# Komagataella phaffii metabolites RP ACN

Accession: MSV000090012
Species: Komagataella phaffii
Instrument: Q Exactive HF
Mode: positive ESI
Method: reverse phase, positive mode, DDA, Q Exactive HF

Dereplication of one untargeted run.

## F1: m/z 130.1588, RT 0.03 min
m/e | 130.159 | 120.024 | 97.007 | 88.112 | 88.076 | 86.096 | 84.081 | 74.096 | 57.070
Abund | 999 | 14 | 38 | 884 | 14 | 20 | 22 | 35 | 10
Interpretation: The ion is C8H20N+. Likely class: Organonitrogen compounds.
Peak formulas, by exact mass: m/z 88.112 C5H14N+ loss of C3H6; m/z 130.159 C8H20N+ (precursor)

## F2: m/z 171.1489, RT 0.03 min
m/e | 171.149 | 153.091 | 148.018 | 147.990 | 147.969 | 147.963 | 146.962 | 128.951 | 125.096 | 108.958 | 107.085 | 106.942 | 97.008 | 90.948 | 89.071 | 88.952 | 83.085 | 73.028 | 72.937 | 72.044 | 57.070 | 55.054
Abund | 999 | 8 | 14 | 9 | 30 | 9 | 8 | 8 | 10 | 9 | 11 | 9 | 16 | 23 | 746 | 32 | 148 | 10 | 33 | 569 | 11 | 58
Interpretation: C9H19N2O+; most likely C9H18N2O as [M+H]+. No structure assigned.
Peak formulas, by exact mass: m/z 55.054 C4H7+ loss of C5H12N2O; m/z 72.044 C3H6NO+ loss of C6H13N; m/z 83.085 C6H11+ loss of C3H8N2O; m/z 89.071 C3H9N2O+ loss of C6H10; m/z 171.149 C9H19N2O+ (precursor)
Ranked candidates for C9H18N2O [M+H]+: 3-Cyclohexyl-1,1-dimethylurea, CN(C)C(=O)NC1CCCCC1 (25%); not listed (75%)

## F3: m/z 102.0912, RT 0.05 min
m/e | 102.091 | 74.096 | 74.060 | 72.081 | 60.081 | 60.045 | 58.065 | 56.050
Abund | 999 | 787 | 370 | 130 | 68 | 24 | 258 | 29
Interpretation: The ion is C5H12NO+.
Peak formulas, by exact mass: m/z 58.065 C3H8N+ loss of C2H4O; m/z 60.081 C3H10N+ loss of C2H2O; m/z 72.081 C4H10N+ loss of CH2O; m/z 74.060 C3H8NO+ loss of C2H4; m/z 74.096 C4H12N+ loss of CO; m/z 102.091 C5H12NO+ (precursor)

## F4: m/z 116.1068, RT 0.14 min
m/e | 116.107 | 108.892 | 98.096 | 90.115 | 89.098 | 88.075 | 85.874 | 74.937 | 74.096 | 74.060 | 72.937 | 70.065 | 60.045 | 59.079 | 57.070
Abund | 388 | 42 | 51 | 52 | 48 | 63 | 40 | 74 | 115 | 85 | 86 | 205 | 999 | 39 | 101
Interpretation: The ion is C6H14NO+.
Peak formulas, by exact mass: m/z 57.070 C4H9+ loss of C2H5NO; m/z 60.045 C2H6NO+ loss of C4H8; m/z 70.065 C4H8N+ loss of C2H6O; m/z 74.060 C3H8NO+ loss of C3H6; m/z 74.096 C4H12N+ loss of C2H2O; m/z 88.075 C4H10NO+ loss of C2H4; m/z 98.096 C6H12N+ loss of H2O; m/z 116.107 C6H14NO+ (precursor)

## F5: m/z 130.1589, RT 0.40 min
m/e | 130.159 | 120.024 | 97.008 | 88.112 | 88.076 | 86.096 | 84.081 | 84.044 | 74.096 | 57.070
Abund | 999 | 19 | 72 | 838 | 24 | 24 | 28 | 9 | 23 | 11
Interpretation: The ion is C8H20N+.
Peak formulas, by exact mass: m/z 88.112 C5H14N+ loss of C3H6; m/z 130.159 C8H20N+ (precursor)

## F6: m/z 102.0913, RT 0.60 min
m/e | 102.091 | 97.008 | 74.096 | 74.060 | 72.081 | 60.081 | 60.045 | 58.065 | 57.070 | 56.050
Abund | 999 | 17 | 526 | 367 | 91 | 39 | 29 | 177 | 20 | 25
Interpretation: The ion is C5H12NO+.
Peak formulas, by exact mass: m/z 56.050 C3H6N+ loss of C2H6O; m/z 58.065 C3H8N+ loss of C2H4O; m/z 60.045 C2H6NO+ loss of C3H6; m/z 60.081 C3H10N+ loss of C2H2O; m/z 72.081 C4H10N+ loss of CH2O; m/z 74.060 C3H8NO+ loss of C2H4; m/z 74.096 C4H12N+ loss of CO; m/z 102.091 C5H12NO+ (precursor)

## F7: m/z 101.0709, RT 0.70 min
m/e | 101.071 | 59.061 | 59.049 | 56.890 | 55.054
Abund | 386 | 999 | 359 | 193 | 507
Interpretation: C4H9N2O+; most likely C4H8N2O as [M+H]+. No structure assigned.
Peak formulas, by exact mass: m/z 59.049 C3H7O+ loss of CH2N2; m/z 59.061 C2H7N2+ loss of C2H2O; m/z 101.071 C4H9N2O+ (precursor)
Ranked candidates for C4H8N2O [M+H]+: N'-ethenylacetohydrazide, C=CNNC(C)=O (11%); not listed (89%)

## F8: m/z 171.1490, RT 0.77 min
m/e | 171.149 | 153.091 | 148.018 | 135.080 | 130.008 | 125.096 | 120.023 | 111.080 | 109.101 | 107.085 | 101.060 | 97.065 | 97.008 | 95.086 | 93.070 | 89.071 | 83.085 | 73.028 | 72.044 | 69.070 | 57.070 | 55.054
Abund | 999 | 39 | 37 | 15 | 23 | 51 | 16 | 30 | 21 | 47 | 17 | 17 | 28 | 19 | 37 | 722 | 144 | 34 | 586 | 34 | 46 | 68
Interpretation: C9H19N2O+; most likely C9H18N2O as [M+H]+. No structure assigned.
Peak formulas, by exact mass: m/z 55.054 C4H7+ loss of C5H12N2O; m/z 57.070 C4H9+ loss of C5H10N2O; m/z 69.070 C5H9+ loss of C4H10N2O; m/z 72.044 C3H6NO+ loss of C6H13N; m/z 83.085 C6H11+ loss of C3H8N2O; m/z 89.071 C3H9N2O+ loss of C6H10; m/z 93.070 C7H9+ loss of C2H10N2O; m/z 107.085 C8H11+ loss of CH8N2O; m/z 111.080 C7H11O+ loss of C2H8N2; m/z 125.096 C8H13O+ loss of CH6N2; m/z 171.149 C9H19N2O+ (precursor)
Ranked candidates for C9H18N2O [M+H]+: 3-Cyclohexyl-1,1-dimethylurea, CN(C)C(=O)NC1CCCCC1 (25%); not listed (75%)

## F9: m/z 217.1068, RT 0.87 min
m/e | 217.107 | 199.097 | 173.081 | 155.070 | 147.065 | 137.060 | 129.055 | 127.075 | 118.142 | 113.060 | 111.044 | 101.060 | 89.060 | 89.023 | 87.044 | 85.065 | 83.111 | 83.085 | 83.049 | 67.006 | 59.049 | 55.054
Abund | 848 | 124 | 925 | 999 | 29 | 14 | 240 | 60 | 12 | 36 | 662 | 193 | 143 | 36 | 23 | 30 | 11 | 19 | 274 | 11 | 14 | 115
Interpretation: The ion is C10H17O5+.
Peak formulas, by exact mass: m/z 55.054 C4H7+ loss of C6H10O5; m/z 83.049 C5H7O+ loss of C5H10O4; m/z 89.060 C4H9O2+ loss of C6H8O3; m/z 101.060 C5H9O2+ loss of C5H8O3; m/z 111.044 C6H7O2+ loss of C4H10O3; m/z 127.075 C7H11O2+ loss of C3H6O3; m/z 129.055 C6H9O3+ loss of C4H8O2; m/z 155.070 C8H11O3+ loss of C2H6O2; m/z 173.081 C8H13O4+ loss of C2H4O; m/z 199.097 C10H15O4+ loss of H2O; m/z 217.107 C10H17O5+ (precursor)

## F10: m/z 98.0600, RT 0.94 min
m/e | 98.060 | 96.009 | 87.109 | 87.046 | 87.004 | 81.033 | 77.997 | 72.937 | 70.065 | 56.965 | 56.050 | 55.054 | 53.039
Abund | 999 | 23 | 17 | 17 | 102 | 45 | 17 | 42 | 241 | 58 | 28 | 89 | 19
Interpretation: The ion is C5H8NO+.
Peak formulas, by exact mass: m/z 53.039 C4H5+ loss of CH3NO; m/z 55.054 C4H7+ loss of HNCO; m/z 56.050 C3H6N+ loss of C2H2O; m/z 70.065 C4H8N+ loss of CO; m/z 81.033 C5H5O+ loss of NH3; m/z 98.060 C5H8NO+ (precursor)

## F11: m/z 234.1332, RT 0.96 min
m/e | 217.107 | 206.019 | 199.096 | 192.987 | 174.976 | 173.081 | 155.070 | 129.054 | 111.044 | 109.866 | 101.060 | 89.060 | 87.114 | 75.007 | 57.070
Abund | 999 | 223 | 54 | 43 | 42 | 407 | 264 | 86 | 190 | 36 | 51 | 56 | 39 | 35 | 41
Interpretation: The ion is C10H20NO5+.
Peak formulas, by exact mass: m/z 57.070 C4H9+ loss of C6H11NO5; m/z 89.060 C4H9O2+ loss of C6H11NO3; m/z 101.060 C5H9O2+ loss of C5H11NO3; m/z 111.044 C6H7O2+ loss of C4H13NO3; m/z 129.054 C6H9O3+ loss of C4H11NO2; m/z 155.070 C8H11O3+ loss of C2H9NO2; m/z 173.081 C8H13O4+ loss of C2H7NO; m/z 199.096 C10H15O4+ loss of H2O + NH3; m/z 217.107 C10H17O5+ loss of NH3

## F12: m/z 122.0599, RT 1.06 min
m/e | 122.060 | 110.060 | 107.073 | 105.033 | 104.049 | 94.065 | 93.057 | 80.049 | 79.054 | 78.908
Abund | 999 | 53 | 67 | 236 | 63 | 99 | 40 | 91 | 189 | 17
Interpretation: The ion is C7H8NO+.
Peak formulas, by exact mass: m/z 79.054 C6H7+ loss of HNCO; m/z 80.049 C5H6N+ loss of C2H2O; m/z 93.057 C6H7N+•; m/z 94.065 C6H8N+ loss of CO; m/z 104.049 C7H6N+ loss of H2O; m/z 105.033 C7H5O+ loss of NH3; m/z 122.060 C7H8NO+ (precursor)

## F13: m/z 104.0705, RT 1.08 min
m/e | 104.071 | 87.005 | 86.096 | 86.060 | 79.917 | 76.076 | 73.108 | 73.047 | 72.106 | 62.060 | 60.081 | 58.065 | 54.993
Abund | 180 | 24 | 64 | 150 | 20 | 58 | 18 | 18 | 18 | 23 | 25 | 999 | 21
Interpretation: C4H10NO2+; most likely C4H9NO2 as [M+H]+. No structure assigned.
Peak formulas, by exact mass: m/z 58.065 C3H8N+ loss of CH2O2; m/z 76.076 C3H10NO+ loss of CO; m/z 86.060 C4H8NO+ loss of H2O; m/z 104.071 C4H10NO2+ (precursor)

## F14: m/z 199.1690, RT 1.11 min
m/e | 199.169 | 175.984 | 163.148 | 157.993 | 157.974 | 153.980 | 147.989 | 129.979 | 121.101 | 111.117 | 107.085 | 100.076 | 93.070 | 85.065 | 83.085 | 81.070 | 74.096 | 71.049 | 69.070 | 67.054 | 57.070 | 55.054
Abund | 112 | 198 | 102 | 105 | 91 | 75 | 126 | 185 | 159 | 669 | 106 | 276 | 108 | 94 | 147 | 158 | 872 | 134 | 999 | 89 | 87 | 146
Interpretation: C12H23O2+; most likely C12H22O2 as [M+H]+. No structure assigned.
Peak formulas, by exact mass: m/z 55.054 C4H7+ loss of C8H16O2; m/z 57.070 C4H9+ loss of C8H14O2; m/z 67.054 C5H7+ loss of C7H16O2; m/z 69.070 C5H9+ loss of C7H14O2; m/z 71.049 C4H7O+ loss of C8H16O; m/z 81.070 C6H9+ loss of C6H14O2; m/z 83.085 C6H11+ loss of C6H12O2; m/z 85.065 C5H9O+ loss of C7H14O; m/z 93.070 C7H9+ loss of C5H14O2; m/z 107.085 C8H11+ loss of C4H12O2; m/z 111.117 C8H15+ loss of C4H8O2; m/z 121.101 C9H13+ loss of C3H10O2; m/z 163.148 C12H19+ loss of 2 H2O; m/z 199.169 C12H23O2+ (precursor)

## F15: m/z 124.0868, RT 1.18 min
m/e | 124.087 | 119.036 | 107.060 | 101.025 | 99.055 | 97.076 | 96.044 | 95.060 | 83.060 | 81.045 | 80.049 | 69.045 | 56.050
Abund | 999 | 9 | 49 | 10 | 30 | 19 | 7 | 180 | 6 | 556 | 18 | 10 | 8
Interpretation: The ion is C6H10N3+.
Peak formulas, by exact mass: m/z 81.045 C4H5N2+ loss of C2H5N; m/z 95.060 C5H7N2+ loss of CH3N; m/z 107.060 C6H7N2+ loss of NH3; m/z 124.087 C6H10N3+ (precursor)

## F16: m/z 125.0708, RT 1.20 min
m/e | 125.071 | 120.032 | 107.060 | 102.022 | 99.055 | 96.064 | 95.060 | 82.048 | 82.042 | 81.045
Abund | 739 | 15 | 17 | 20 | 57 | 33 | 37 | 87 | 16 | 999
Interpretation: The ion is C6H9N2O+.
Peak formulas, by exact mass: m/z 81.045 C4H5N2+ loss of C2H4O; m/z 99.055 C4H7N2O+ loss of C2H2; m/z 125.071 C6H9N2O+ (precursor)

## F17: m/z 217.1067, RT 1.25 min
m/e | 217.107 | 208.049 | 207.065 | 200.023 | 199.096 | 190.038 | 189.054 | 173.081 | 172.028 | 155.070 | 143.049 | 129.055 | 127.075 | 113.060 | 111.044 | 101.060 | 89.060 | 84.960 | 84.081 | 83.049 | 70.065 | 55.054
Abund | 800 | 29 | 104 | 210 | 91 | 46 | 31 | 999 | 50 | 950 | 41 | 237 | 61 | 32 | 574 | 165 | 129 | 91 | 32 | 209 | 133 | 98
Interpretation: The ion is best explained as C10H17O5+.
Peak formulas, by exact mass: m/z 55.054 C4H7+ loss of C6H10O5; m/z 83.049 C5H7O+ loss of C5H10O4; m/z 89.060 C4H9O2+ loss of C6H8O3; m/z 101.060 C5H9O2+ loss of C5H8O3; m/z 111.044 C6H7O2+ loss of C4H10O3; m/z 127.075 C7H11O2+ loss of C3H6O3; m/z 129.055 C6H9O3+ loss of C4H8O2; m/z 155.070 C8H11O3+ loss of C2H6O2; m/z 173.081 C8H13O4+ loss of C2H4O; m/z 199.096 C10H15O4+ loss of H2O; m/z 217.107 C10H17O5+ (precursor)

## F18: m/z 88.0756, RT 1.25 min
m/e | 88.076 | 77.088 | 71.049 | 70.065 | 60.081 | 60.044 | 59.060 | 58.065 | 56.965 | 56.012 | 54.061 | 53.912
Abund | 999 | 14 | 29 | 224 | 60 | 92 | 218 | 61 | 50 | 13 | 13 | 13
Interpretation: C4H10NO+; most likely C4H9NO as [M+H]+. No structure assigned.
Peak formulas, by exact mass: m/z 58.065 C3H8N+ loss of CH2O; m/z 60.044 C2H6NO+ loss of C2H4; m/z 60.081 C3H10N+ loss of CO; m/z 70.065 C4H8N+ loss of H2O; m/z 71.049 C4H7O+ loss of NH3; m/z 88.076 C4H10NO+ (precursor)
Ranked candidates for C4H9NO [M+H]+: Butyramide, CCCC(N)=O (14%); Isobutyramide, CC(C)C(N)=O (6%); Morpholine, C1COCCN1 (5%); 3-ethylaziridin-2-ol, CCC1NC1O (4%); not listed (71%)

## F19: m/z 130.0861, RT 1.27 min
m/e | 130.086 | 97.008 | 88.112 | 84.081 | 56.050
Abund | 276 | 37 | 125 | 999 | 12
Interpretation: C6H12NO2+; most likely C6H11NO2 as [M+H]+. No structure assigned.
Peak formulas, by exact mass: m/z 84.081 C5H10N+ loss of CH2O2; m/z 130.086 C6H12NO2+ (precursor)
Ranked candidates for C6H11NO2 [M+H]+: Pipecolic acid, O=C(O)C1CCCCN1 (30%); not listed (70%)

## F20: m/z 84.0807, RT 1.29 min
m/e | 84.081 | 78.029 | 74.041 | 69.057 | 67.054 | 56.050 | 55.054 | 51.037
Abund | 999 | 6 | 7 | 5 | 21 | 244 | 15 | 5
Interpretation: The ion is C5H10N+.
Peak formulas, by exact mass: m/z 55.054 C4H7+ loss of CH3N; m/z 56.050 C3H6N+ loss of C2H4; m/z 67.054 C5H7+ loss of NH3; m/z 84.081 C5H10N+ (precursor)

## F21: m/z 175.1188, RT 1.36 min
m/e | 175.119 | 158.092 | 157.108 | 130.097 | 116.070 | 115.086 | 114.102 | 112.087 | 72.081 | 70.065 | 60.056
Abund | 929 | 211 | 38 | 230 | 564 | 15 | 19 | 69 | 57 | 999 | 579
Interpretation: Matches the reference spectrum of Arginine. Formula C6H14N4O2, ion [M+H]+, structure N=C(N)NCCCC(N)C(=O)O.
Peak formulas, by exact mass: m/z 70.065 C4H8N+ loss of C2H7N3O2; m/z 72.081 C4H10N+ loss of C2H5N3O2; m/z 112.087 C5H10N3+ loss of CH5NO2; m/z 114.102 C5H12N3+ loss of CH3NO2; m/z 115.086 C5H11N2O+ loss of CH4N2O; m/z 116.070 C5H10NO2+ (piece *CCCC(N)C(=O)O); m/z 130.097 C5H12N3O+ loss of CH3NO; m/z 157.108 C6H13N4O+ loss of H2O; m/z 158.092 C6H12N3O2+ loss of NH3; m/z 175.119 C6H15N4O2+ (precursor)

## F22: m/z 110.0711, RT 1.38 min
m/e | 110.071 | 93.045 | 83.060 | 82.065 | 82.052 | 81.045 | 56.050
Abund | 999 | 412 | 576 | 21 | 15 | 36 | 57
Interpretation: The ion is C5H8N3+. Possibly formed in the source.
Peak formulas, by exact mass: m/z 56.050 C3H6N+ loss of C2H2N2; m/z 81.045 C4H5N2+ loss of CH3N; m/z 83.060 C4H7N2+ loss of HCN; m/z 93.045 C5H5N2+ loss of NH3; m/z 110.071 C5H8N3+ (precursor)

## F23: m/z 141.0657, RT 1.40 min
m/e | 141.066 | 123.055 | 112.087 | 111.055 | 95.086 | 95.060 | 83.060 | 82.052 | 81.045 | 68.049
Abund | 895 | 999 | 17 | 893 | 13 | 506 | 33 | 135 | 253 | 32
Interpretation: The ion is C6H9N2O2+.
Peak formulas, by exact mass: m/z 81.045 C4H5N2+ loss of C2H4O2; m/z 95.060 C5H7N2+ loss of CH2O2; m/z 111.055 C5H7N2O+ loss of CH2O; m/z 123.055 C6H7N2O+ loss of H2O; m/z 141.066 C6H9N2O2+ (precursor)

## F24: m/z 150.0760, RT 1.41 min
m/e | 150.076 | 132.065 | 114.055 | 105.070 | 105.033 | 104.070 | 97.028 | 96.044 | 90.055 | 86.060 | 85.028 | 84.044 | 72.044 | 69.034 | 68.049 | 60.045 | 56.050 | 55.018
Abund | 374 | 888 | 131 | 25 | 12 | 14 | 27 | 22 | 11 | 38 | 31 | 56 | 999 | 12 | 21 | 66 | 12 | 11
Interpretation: C5H12NO4+; most likely C5H11NO4 as [M+H]+. No structure assigned.
Peak formulas, by exact mass: m/z 60.045 C2H6NO+ loss of C3H6O3; m/z 72.044 C3H6NO+ loss of C2H6O3; m/z 84.044 C4H6NO+ loss of CH6O3; m/z 114.055 C5H8NO2+ loss of 2 H2O; m/z 132.065 C5H10NO3+ loss of H2O; m/z 150.076 C5H12NO4+ (precursor)
Ranked candidates for C5H11NO4 [M+H]+: 3-amino-5-(hydroxymethyl)oxolane-2,4-diol, NC1C(O)OC(CO)C1O (16%); 4-amino-4-deoxy-arabinopyranose, NC1COC(O)C(O)C1O (10%); 3-amino-2,4,5-trihydroxypentanal, NC(C(O)C=O)C(O)CO (10%); 2-amino-3,4,5-trihydroxypentanal, NC(C=O)C(O)C(O)CO (6%); 5-iminopentane-1,2,3,4-tetrol, N=CC(O)C(O)C(O)CO (4%); not listed (54%)

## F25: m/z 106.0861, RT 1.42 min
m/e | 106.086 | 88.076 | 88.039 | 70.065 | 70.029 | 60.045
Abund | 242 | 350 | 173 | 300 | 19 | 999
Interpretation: C4H12NO2+; most likely C4H11NO2 as [M+H]+. No structure assigned.
Peak formulas, by exact mass: m/z 60.045 C2H6NO+ loss of C2H6O; m/z 70.065 C4H8N+ loss of 2 H2O; m/z 88.076 C4H10NO+ loss of H2O; m/z 106.086 C4H12NO2+ (precursor)
Ranked candidates for C4H11NO2 [M+H]+: Diethanolamine, OCCNCCO (13%); not listed (87%)
